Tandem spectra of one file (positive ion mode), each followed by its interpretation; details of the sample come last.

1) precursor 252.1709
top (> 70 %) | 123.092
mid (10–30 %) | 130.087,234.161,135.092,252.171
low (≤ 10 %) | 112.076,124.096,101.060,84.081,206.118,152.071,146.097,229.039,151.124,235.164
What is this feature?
Composition C13H22N3O2+; not identified further. (p = 0.90). RT = 1.6 min.
Peak formulas, by exact mass: 252.171: C13H22N3O2+ precursor; 234.161: C13H20N3O+ loss of H2O; 206.118: C12H16NO2+ loss of CH6N2; 152.071: C8H10NO2+ loss of C5H12N2; 151.124: C9H15N2+ loss of C4H7NO2; 146.097: C10H12N+ loss of C3H10N2O2; 135.092: C8H11N2+ loss of C5H11NO2; 130.087: C6H12NO2+ loss of C7H10N2; 123.092: C7H11N2+ loss of C6H11NO2; 112.076: C6H10NO+ loss of C7H12N2O; 101.060: C5H9O2+ loss of C8H13N3; 84.081: C5H10N+ loss of C8H12N2O2

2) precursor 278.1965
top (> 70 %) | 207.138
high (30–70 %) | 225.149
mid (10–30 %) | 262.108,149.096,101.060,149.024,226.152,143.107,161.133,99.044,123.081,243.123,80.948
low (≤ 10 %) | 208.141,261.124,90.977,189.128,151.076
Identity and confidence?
Likely formula C13H24O5 ([M+NH4]+, ion C13H28NO5+). (p = 0.94). RT = 1.7 min.
Peak formulas, by exact mass: 225.149: C13H21O3+ loss of 2 H2O + NH3; 207.138: C13H19O2+ loss of H9NO3; 189.128: C13H17O+ loss of H11NO4; 161.133: C12H17+ loss of CH11NO5; 151.076: C9H11O2+ loss of C4H17NO3; 149.096: C10H13O+ loss of C3H15NO4; 143.107: C8H15O2+ loss of C5H13NO3; 123.081: C8H11O+ loss of C5H17NO4; 101.060: C5H9O2+ loss of C8H19NO3; 99.044: C5H7O2+ loss of C8H21NO3

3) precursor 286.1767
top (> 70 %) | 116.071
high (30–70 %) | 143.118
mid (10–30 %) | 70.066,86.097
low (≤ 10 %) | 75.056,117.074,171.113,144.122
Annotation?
Likely formula C13H23N3O4 ([M+H]+, ion C13H24N3O4+). (p = 0.97). RT = 1.8 min.
Peak formulas, by exact mass: 171.113: C8H15N2O2+ loss of C5H9NO2; 143.118: C7H15N2O+ loss of C6H9NO3; 116.071: C5H10NO2+ loss of C8H14N2O2; 86.097: C5H12N+; 75.056: C2H7N2O+; 70.066: C4H8N+
Chance of each structure for C13H23N3O4 [M+H]+: Ala-Val-Pro, CC(N)C(=O)NC(C(=O)N1CCCC1C(=O)O)C(C)C: 51%; Val-Ala-Pro, CC(NC(=O)C(N)C(C)C)C(=O)N1CCCC1C(=O)O: 4%; CC(C)CC(N)C(=O)NCC(=O)N1CCCC1C(=O)O: 4%; something else: 41%

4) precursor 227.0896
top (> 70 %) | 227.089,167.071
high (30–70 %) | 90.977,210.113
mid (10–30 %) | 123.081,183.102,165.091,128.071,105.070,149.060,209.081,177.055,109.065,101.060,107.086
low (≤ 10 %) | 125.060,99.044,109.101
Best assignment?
Likely formula C9H16O5 ([M+Na]+, ion C9H16NaO5+). This ion alone may not settle the call. (p = 0.92). RT = 1.8 min.
Peak formulas, by exact mass: 227.089: C9H16NaO5+ precursor; 167.071: C9H11O3+ loss of H5NaO2; 149.060: C9H9O2+ loss of H7NaO3; 125.060: C7H9O2+ loss of C2H7NaO3; 123.081: C8H11O+ loss of CH5NaO4; 109.101: C8H13+ loss of CH3NaO5; 109.065: C7H9O+ loss of C2H7NaO4; 107.086: C8H11+ loss of CH5NaO5; 105.070: C8H9+ loss of CH7NaO5; 101.060: C5H9O2+ loss of C4H7NaO3; 99.044: C5H7O2+ loss of C4H9NaO3

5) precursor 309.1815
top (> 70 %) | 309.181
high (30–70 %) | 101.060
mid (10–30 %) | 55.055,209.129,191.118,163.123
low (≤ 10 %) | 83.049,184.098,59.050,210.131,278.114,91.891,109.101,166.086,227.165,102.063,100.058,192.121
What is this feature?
Composition C16H25N2O4+; not identified further. (p = 0.98). RT = 1.9 min.
Peak formulas, by exact mass: 309.181: C16H25N2O4+ precursor; 227.165: C13H23O3+ loss of C3H2N2O; 209.129: C11H17N2O2+ loss of C5H8O2; 191.118: C11H15N2O+ loss of C5H10O3; 184.098: C9H14NO3+ loss of C7H11NO; 166.086: C9H12NO2+ loss of C7H13NO2; 163.123: C10H15N2+ loss of C6H10O4; 109.101: C8H13+; 101.060: C5H9O2+; 83.049: C5H7O+; 59.050: C3H7O+; 55.055: C4H7+

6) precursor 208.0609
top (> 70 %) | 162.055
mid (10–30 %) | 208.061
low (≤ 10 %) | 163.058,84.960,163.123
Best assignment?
Likely formula C10H9NO4 ([M+H]+, ion C10H10NO4+). (p = 0.90). RT = 2.0 min.
Peak formulas, by exact mass: 208.061: C10H10NO4+ precursor; 162.055: C9H8NO2+ loss of CH2O2

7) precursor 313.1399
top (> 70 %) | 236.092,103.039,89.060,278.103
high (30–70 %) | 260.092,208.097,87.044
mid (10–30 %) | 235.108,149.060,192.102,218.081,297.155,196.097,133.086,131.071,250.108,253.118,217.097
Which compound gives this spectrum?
Composition C14H21N2O6+; not identified further. (p = 0.99). RT = 2.0 min.
Peak formulas, by exact mass: 278.103: C14H16NO5+ loss of H2O + NH3; 260.092: C14H14NO4+ loss of 2 H2O + NH3; 253.118: C12H17N2O4+ loss of C2H4O2; 250.108: C13H16NO4+ loss of CH5NO2; 236.092: C12H14NO4+ loss of C2H7NO2; 235.108: C12H15N2O3+ loss of C2H6O3; 218.081: C12H12NO3+ loss of C2H9NO3; 217.097: C12H13N2O2+ loss of C2H8O4; 208.097: C11H14NO3+ loss of C3H7NO3; 196.097: C10H14NO3+ loss of C4H7NO3; 192.102: C11H14NO2+ loss of C3H7NO4; 149.060: C9H9O2+ loss of C5H12N2O4; 133.086: C6H13O3+ loss of C8H8N2O3; 131.071: C6H11O3+ loss of C8H10N2O3; 103.039: C4H7O3+; 89.060: C4H9O2+; 87.044: C4H7O2+

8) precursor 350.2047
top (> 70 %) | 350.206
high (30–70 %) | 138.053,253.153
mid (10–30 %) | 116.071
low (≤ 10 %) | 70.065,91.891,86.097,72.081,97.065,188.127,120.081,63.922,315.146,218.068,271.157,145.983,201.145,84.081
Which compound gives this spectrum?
Likely formula C16H29N3O4 ([M+Na]+, ion C16H29N3NaO4+). (p = 0.93). RT = 2.0 min.
Peak formulas, by exact mass: 350.206: C16H29N3NaO4+ precursor; 253.153: C11H22N2NaO3+ loss of C5H7NO; 138.053: C5H9NNaO2+; 120.081: C8H10N+; 116.071: C5H10NO2+; 97.065: C6H9O+; 86.097: C5H12N+; 84.081: C5H10N+; 72.081: C4H10N+; 70.065: C4H8N+

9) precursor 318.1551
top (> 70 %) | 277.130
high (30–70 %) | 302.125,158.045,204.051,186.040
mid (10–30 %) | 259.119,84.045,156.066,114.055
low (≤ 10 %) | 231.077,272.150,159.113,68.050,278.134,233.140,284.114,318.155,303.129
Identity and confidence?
Composition C14H24NO7+; not identified further. (p = 0.96). RT = 2.1 min.
Peak formulas, by exact mass: 318.155: C14H24NO7+ precursor; 302.125: C13H20NO7+ loss of CH4; 284.114: C13H18NO6+ loss of CH6O; 277.130: C12H21O7+ loss of C2H3N; 272.150: C13H22NO5+ loss of CH2O2; 259.119: C12H19O6+ loss of C2H5NO; 233.140: C11H21O5+ loss of C3H3NO2; 204.051: C7H10NO6+ loss of C7H14O; 186.040: C7H8NO5+ loss of C7H16O2; 158.045: C6H8NO4+ loss of C8H16O3; 156.066: C7H10NO3+ loss of C7H14O4; 114.055: C5H8NO2+; 84.045: C4H6NO+; 68.050: C4H6N+

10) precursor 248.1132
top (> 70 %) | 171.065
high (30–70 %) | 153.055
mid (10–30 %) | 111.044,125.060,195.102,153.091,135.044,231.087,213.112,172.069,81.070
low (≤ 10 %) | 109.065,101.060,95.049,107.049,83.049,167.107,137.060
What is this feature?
Likely formula C10H14O6 ([M+NH4]+, ion C10H18NO6+). (p = 0.98). RT = 2.1 min.
Peak formulas, by exact mass: 231.087: C10H15O6+ loss of NH3; 171.065: C8H11O4+ loss of C2H7NO2; 153.091: C9H13O2+ loss of CH5NO4; 153.055: C8H9O3+ loss of C2H9NO3; 137.060: C8H9O2+ loss of C2H9NO4; 135.044: C8H7O2+ loss of C2H11NO4; 125.060: C7H9O2+ loss of C3H9NO4; 111.044: C6H7O2+ loss of C4H11NO4; 109.065: C7H9O+ loss of C3H9NO5; 107.049: C7H7O+ loss of C3H11NO5; 101.060: C5H9O2+ loss of C5H9NO4; 95.049: C6H7O+ loss of C4H11NO5; 83.049: C5H7O+ loss of C5H11NO5; 81.070: C6H9+ loss of C4H9NO6

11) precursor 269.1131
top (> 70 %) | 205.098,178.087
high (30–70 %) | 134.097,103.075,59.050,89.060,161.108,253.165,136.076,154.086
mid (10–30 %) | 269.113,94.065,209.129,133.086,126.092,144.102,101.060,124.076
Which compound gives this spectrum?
Composition C12H17N2O5+; not identified further. (p = 0.95). RT = 2.2 min.
Peak formulas, by exact mass: 269.113: C12H17N2O5+ precursor; 205.098: C11H13N2O2+ loss of CH2O2 + H2O; 178.087: C10H12NO2+ loss of C2H5NO3; 161.108: C10H13N2+ loss of C2H4O5; 154.086: C8H12NO2+ loss of C4H5NO3; 144.102: C7H14NO2+ loss of C5H3NO3; 136.076: C8H10NO+ loss of C4H7NO4; 134.097: C9H12N+ loss of C3H5NO5; 133.086: C6H13O3+ loss of C6H4N2O2; 126.092: C7H12NO+ loss of C5H5NO4; 124.076: C7H10NO+ loss of C5H7NO4; 103.075: C5H11O2+ loss of C7H6N2O3; 101.060: C5H9O2+ loss of C7H8N2O3; 94.065: C6H8N+ loss of C6H9NO5; 89.060: C4H9O2+ loss of C8H8N2O3; 59.050: C3H7O+

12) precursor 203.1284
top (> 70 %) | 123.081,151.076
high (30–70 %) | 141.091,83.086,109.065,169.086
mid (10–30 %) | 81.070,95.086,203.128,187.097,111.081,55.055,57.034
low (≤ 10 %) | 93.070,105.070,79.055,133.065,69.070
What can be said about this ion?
Composition C10H19O4+; not identified further. (p = 0.98). RT = 2.2 min.
Peak formulas, by exact mass: 203.128: C10H19O4+ precursor; 187.097: C9H15O4+ loss of CH4; 169.086: C9H13O3+ loss of CH6O; 151.076: C9H11O2+ loss of CH8O2; 141.091: C8H13O2+ loss of C2H6O2; 133.065: C9H9O+ loss of CH10O3; 123.081: C8H11O+ loss of C2H8O3; 111.081: C7H11O+ loss of C3H8O3; 109.065: C7H9O+ loss of C3H10O3; 105.070: C8H9+ loss of C2H10O4; 95.086: C7H11+ loss of C3H8O4; 93.070: C7H9+ loss of C3H10O4; 83.086: C6H11+ loss of C4H8O4; 81.070: C6H9+ loss of C4H10O4; 79.055: C6H7+ loss of C4H12O4; 69.070: C5H9+ loss of C5H10O4; 57.034: C3H5O+ loss of C7H14O3; 55.055: C4H7+ loss of C6H12O4

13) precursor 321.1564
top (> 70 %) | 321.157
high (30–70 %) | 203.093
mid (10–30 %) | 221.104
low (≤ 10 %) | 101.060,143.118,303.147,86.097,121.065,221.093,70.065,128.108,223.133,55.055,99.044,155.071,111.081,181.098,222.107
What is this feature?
Level 4: C15H20N4O4 | [M+H]+. RT = 2.2 min.
Peak formulas, by exact mass: 321.157: C15H21N4O4+ precursor; 303.147: C15H19N4O3+ loss of H2O; 223.133: C13H19O3+ loss of C2H2N4O; 221.104: C10H13N4O2+ loss of C5H8O2; 221.093: C11H13N2O3+ loss of C4H8N2O; 203.093: C10H11N4O+ loss of C5H10O3; 181.098: C9H13N2O2+ loss of C6H8N2O2; 155.071: C8H11O3+ loss of C7H10N4O; 143.118: C7H15N2O+ loss of C8H6N2O3; 128.108: C7H14NO+ loss of C8H7N3O3; 121.065: C8H9O+; 111.081: C7H11O+; 101.060: C5H9O2+; 99.044: C5H7O2+; 86.097: C5H12N+; 70.065: C4H8N+; 55.055: C4H7+

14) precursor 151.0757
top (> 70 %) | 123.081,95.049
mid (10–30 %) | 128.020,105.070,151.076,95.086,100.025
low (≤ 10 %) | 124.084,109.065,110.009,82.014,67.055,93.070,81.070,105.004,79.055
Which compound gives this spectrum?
Composition C9H11O2+; not identified further. (p = 0.96). RT = 2.3 min.
Peak formulas, by exact mass: 151.076: C9H11O2+ precursor; 123.081: C8H11O+ loss of CO; 109.065: C7H9O+ loss of C2H2O; 105.070: C8H9+ loss of CH2O2; 95.086: C7H11+ loss of C2O2; 95.049: C6H7O+ loss of C3H4O; 67.055: C5H7+ loss of C4H4O2

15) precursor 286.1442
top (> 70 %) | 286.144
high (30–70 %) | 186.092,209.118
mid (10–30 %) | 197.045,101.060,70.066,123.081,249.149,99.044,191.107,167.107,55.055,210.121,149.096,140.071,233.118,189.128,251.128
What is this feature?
Composition C17H20NO3+; not identified further. (p = 0.99). RT = 2.4 min.
Peak formulas, by exact mass: 286.144: C17H20NO3+ precursor; 233.118: C14H17O3+ loss of C3H3N; 209.118: C12H17O3+ loss of C5H3N; 191.107: C12H15O2+ loss of C5H5NO; 189.128: C13H17O+ loss of C4H3NO2; 186.092: C12H12NO+ loss of C5H8O2; 167.107: C10H15O2+ loss of C7H5NO; 149.096: C10H13O+ loss of C7H7NO2; 140.071: C7H10NO2+ loss of C10H10O; 123.081: C8H11O+ loss of C9H9NO2; 101.060: C5H9O2+ loss of C12H11NO; 99.044: C5H7O2+ loss of C12H13NO; 70.066: C4H8N+; 55.055: C4H7+

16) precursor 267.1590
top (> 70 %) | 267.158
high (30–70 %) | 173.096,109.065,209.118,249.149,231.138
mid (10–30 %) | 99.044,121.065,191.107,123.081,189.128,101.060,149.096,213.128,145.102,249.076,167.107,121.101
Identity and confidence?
No confident match or formula. RT = 2.4 min

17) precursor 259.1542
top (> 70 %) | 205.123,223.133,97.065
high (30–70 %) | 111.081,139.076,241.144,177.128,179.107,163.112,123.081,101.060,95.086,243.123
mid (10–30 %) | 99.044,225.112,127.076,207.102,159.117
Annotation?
Composition C13H23O5+; not identified further. (p = 0.99). RT = 2.5 min.
Peak formulas, by exact mass: 243.123: C12H19O5+ loss of CH4; 241.144: C13H21O4+ loss of H2O; 225.112: C12H17O4+ loss of CH6O; 223.133: C13H19O3+ loss of 2 H2O; 207.102: C12H15O3+ loss of CH8O2; 205.123: C13H17O2+ loss of 3 H2O; 179.107: C11H15O2+ loss of C2H8O3; 177.128: C12H17O+ loss of CH6O4; 163.112: C11H15O+ loss of C2H8O4; 159.117: C12H15+ loss of CH8O5; 139.076: C8H11O2+ loss of C5H12O3; 127.076: C7H11O2+ loss of C6H12O3; 123.081: C8H11O+ loss of C5H12O4; 111.081: C7H11O+ loss of C6H12O4; 101.060: C5H9O2+ loss of C8H14O3; 99.044: C5H7O2+ loss of C8H16O3; 97.065: C6H9O+ loss of C7H14O4; 95.086: C7H11+ loss of C6H12O5

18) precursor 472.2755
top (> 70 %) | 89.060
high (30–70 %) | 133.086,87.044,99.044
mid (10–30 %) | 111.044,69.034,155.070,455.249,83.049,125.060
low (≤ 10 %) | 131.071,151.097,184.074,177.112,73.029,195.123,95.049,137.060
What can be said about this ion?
Likely formula C20H38O11 ([M+NH4]+, ion C20H42NO11+). (p = 0.97). RT = 2.5 min.
Peak formulas, by exact mass: 455.249: C20H39O11+ loss of NH3; 195.123: C8H19O5+; 177.112: C8H17O4+; 155.070: C8H11O3+; 151.097: C6H15O4+; 137.060: C8H9O2+; 133.086: C6H13O3+; 131.071: C6H11O3+; 125.060: C7H9O2+; 111.044: C6H7O2+; 99.044: C5H7O2+; 95.049: C6H7O+; 89.060: C4H9O2+; 87.044: C4H7O2+; 83.049: C5H7O+; 73.029: C3H5O2+; 69.034: C4H5O+
Chance of each structure for C20H38O11 [M+NH4]+: OCCOCCOCCOCCOC1COC2C(OCCOCCOCCO)COC12 (in silico): 12%; OCCOCCOCCOCCOC=COC=COCCOCCOCCOCCO (in silico): 3%; something else: 85%

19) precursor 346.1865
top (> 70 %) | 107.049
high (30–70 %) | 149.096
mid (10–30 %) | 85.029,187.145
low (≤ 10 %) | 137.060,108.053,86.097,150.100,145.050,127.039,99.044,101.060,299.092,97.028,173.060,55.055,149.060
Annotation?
Composition C16H28NO7+; not identified further. (p = 1.00). RT = 2.6 min.
Peak formulas, by exact mass: 149.096: C10H13O+ loss of C6H15NO6; 145.050: C6H9O4+; 137.060: C8H9O2+; 127.039: C6H7O3+; 107.049: C7H7O+; 101.060: C5H9O2+; 99.044: C5H7O2+; 97.028: C5H5O2+; 85.029: C4H5O2+

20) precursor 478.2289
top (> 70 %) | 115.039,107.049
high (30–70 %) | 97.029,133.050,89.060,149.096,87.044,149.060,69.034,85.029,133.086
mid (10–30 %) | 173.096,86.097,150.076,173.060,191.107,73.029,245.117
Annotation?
Composition C21H36NO11+; not identified further. Class: Fatty Acyls. (p = 1.00). RT = 2.6 min.
Peak formulas, by exact mass: 245.117: C15H17O3+; 191.107: C12H15O2+; 173.096: C12H13O+; 173.060: C11H9O2+; 150.076: C5H12NO4+; 149.096: C10H13O+; 149.060: C9H9O2+; 133.086: C6H13O3+; 133.050: C5H9O4+; 115.039: C5H7O3+; 107.049: C7H7O+; 97.029: C5H5O2+; 89.060: C4H9O2+; 87.044: C4H7O2+; 85.029: C4H5O2+; 73.029: C3H5O2+; 69.034: C4H5O+

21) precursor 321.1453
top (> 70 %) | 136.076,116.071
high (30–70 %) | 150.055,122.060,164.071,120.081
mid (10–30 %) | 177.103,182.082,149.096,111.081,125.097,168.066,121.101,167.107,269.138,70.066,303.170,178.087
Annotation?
Likely formula C16H20N2O5 ([M+H]+, ion C16H21N2O5+). (p = 0.96). RT = 2.6 min.
Peak formulas, by exact mass: 182.082: C9H12NO3+ loss of C7H9NO2; 178.087: C10H12NO2+ loss of C6H9NO3; 177.103: C10H13N2O+ loss of C6H8O4; 168.066: C8H10NO3+ loss of C8H11NO2; 167.107: C10H15O2+ loss of C6H6N2O3; 164.071: C9H10NO2+ loss of C7H11NO3; 150.055: C8H8NO2+ loss of C8H13NO3; 149.096: C10H13O+ loss of C6H8N2O4; 136.076: C8H10NO+ loss of C8H11NO4; 125.097: C8H13O+ loss of C8H8N2O4; 122.060: C7H8NO+ loss of C9H13NO4; 121.101: C9H13+; 120.081: C8H10N+; 116.071: C5H10NO2+; 111.081: C7H11O+; 70.066: C4H8N+

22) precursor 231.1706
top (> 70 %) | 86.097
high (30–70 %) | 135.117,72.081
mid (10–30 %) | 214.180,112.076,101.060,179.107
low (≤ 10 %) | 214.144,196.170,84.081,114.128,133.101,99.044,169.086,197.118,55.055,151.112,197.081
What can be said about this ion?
Likely formula C11H22N2O3 ([M+H]+, ion C11H23N2O3+). (p = 0.93). RT = 2.6 min.
Peak formulas, by exact mass: 214.144: C11H20NO3+ loss of NH3; 151.112: C10H15O+ loss of CH8N2O2; 135.117: C10H15+ loss of CH8N2O3; 133.101: C10H13+ loss of CH10N2O3; 114.128: C7H16N+ loss of C4H7NO3; 112.076: C6H10NO+ loss of C5H13NO2; 101.060: C5H9O2+ loss of C6H14N2O; 99.044: C5H7O2+ loss of C6H16N2O; 86.097: C5H12N+ loss of C6H11NO3; 84.081: C5H10N+ loss of C6H13NO3; 72.081: C4H10N+ loss of C7H13NO3; 55.055: C4H7+ loss of C7H16N2O3

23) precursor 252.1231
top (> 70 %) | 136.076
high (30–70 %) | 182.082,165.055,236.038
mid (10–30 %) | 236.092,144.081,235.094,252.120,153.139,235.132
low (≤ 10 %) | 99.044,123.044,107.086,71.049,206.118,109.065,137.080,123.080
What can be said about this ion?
Composition C13H18NO4+; not identified further. (p = 1.00). RT = 2.6 min.
Peak formulas, by exact mass: 236.092: C12H14NO4+ loss of CH4; 206.118: C12H16NO2+ loss of CH2O2; 182.082: C9H12NO3+ loss of C4H6O; 165.055: C9H9O3+ loss of C4H9NO; 144.081: C10H10N+ loss of C3H8O4; 136.076: C8H10NO+ loss of C5H8O3; 123.080: C8H11O+ loss of C5H7NO3; 123.044: C7H7O2+ loss of C6H11NO2; 109.065: C7H9O+ loss of C6H9NO3; 107.086: C8H11+ loss of C5H7NO4; 99.044: C5H7O2+ loss of C8H11NO2; 71.049: C4H7O+ loss of C9H11NO3

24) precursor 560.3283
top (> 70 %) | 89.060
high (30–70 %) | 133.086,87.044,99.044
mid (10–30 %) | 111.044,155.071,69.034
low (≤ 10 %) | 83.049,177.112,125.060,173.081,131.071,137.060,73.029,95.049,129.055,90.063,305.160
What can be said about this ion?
Likely formula C24H46O13 ([M+NH4]+, ion C24H50NO13+). (p = 0.98). RT = 2.7 min.
Peak formulas, by exact mass: 305.160: C14H25O7+; 177.112: C8H17O4+; 173.081: C8H13O4+; 155.071: C8H11O3+; 137.060: C8H9O2+; 133.086: C6H13O3+; 131.071: C6H11O3+; 129.055: C6H9O3+; 125.060: C7H9O2+; 111.044: C6H7O2+; 99.044: C5H7O2+; 95.049: C6H7O+; 89.060: C4H9O2+; 87.044: C4H7O2+; 83.049: C5H7O+; 73.029: C3H5O2+; 69.034: C4H5O+

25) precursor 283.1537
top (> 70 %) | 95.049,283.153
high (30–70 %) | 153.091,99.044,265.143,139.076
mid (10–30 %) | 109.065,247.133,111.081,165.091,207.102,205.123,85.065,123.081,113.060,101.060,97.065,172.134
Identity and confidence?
No confident match or formula. RT = 2.7 min

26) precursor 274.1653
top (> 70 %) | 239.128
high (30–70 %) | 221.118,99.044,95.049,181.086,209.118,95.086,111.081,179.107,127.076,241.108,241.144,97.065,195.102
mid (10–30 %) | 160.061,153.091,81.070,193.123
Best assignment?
Composition C13H24NO5+; not identified further. (p = 0.97). RT = 2.7 min.
Peak formulas, by exact mass: 239.128: C13H19O4+ loss of H2O + NH3; 221.118: C13H17O3+ loss of 2 H2O + NH3; 209.118: C12H17O3+ loss of CH7NO2; 195.102: C11H15O3+ loss of C2H9NO2; 193.123: C12H17O2+ loss of CH7NO3; 181.086: C10H13O3+ loss of C3H11NO2; 179.107: C11H15O2+ loss of C2H9NO3; 160.061: C6H10NO4+ loss of C7H14O; 153.091: C9H13O2+ loss of C4H11NO3; 127.076: C7H11O2+ loss of C6H13NO3; 111.081: C7H11O+ loss of C6H13NO4; 99.044: C5H7O2+ loss of C8H17NO3; 97.065: C6H9O+ loss of C7H15NO4; 95.086: C7H11+ loss of C6H13NO5; 95.049: C6H7O+ loss of C7H17NO4; 81.070: C6H9+ loss of C7H15NO5

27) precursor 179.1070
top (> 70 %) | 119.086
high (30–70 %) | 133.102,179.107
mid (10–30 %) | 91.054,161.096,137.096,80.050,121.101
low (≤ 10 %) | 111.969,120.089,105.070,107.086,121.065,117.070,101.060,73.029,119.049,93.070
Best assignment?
Composition C11H15O2+; not identified further. (p = 1.00). RT = 2.7 min.
Peak formulas, by exact mass: 179.107: C11H15O2+ precursor; 161.096: C11H13O+ loss of H2O; 137.096: C9H13O+ loss of C2H2O; 133.102: C10H13+ loss of CH2O2; 121.101: C9H13+ loss of C2H2O2; 121.065: C8H9O+ loss of C3H6O; 119.086: C9H11+ loss of C2H4O2; 119.049: C8H7O+ loss of C3H8O; 117.070: C9H9+ loss of C2H6O2; 107.086: C8H11+ loss of C3H4O2; 105.070: C8H9+ loss of C3H6O2; 101.060: C5H9O2+ loss of C6H6; 93.070: C7H9+ loss of C4H6O2; 91.054: C7H7+ loss of C4H8O2; 73.029: C3H5O2+ loss of C8H10

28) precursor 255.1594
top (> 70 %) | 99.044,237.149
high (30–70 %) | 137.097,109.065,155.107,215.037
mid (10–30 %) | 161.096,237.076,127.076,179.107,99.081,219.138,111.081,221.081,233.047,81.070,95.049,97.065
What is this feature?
Composition C14H23O4+; not identified further. (p = 0.93). RT = 2.7 min.
Peak formulas, by exact mass: 237.149: C14H21O3+ loss of H2O; 219.138: C14H19O2+ loss of 2 H2O; 179.107: C11H15O2+ loss of C3H8O2; 161.096: C11H13O+ loss of C3H10O3; 155.107: C9H15O2+ loss of C5H8O2; 137.097: C9H13O+ loss of C5H10O3; 127.076: C7H11O2+ loss of C7H12O2; 111.081: C7H11O+ loss of C7H12O3; 109.065: C7H9O+ loss of C7H14O3; 99.081: C6H11O+ loss of C8H12O3; 99.044: C5H7O2+ loss of C9H16O2; 97.065: C6H9O+ loss of C8H14O3; 95.049: C6H7O+ loss of C8H16O3; 81.070: C6H9+ loss of C8H14O4

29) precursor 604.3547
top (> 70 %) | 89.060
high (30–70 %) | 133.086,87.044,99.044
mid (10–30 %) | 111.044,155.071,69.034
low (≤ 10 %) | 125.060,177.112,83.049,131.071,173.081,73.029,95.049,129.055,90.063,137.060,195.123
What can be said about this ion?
Likely formula C26H50O14 ([M+NH4]+, ion C26H54NO14+). (p = 0.96). RT = 2.7 min.
Peak formulas, by exact mass: 177.112: C8H17O4+; 173.081: C8H13O4+; 155.071: C8H11O3+; 133.086: C6H13O3+; 131.071: C6H11O3+; 125.060: C7H9O2+; 111.044: C6H7O2+; 99.044: C5H7O2+; 95.049: C6H7O+; 89.060: C4H9O2+; 87.044: C4H7O2+; 83.049: C5H7O+; 73.029: C3H5O2+; 69.034: C4H5O+

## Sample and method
Source: Homo sapiens
Instrument: Q Exactive
Study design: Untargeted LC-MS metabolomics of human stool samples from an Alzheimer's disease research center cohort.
This injection: material: stool
Project: U19 Stanford ADRC Samples
MassIVE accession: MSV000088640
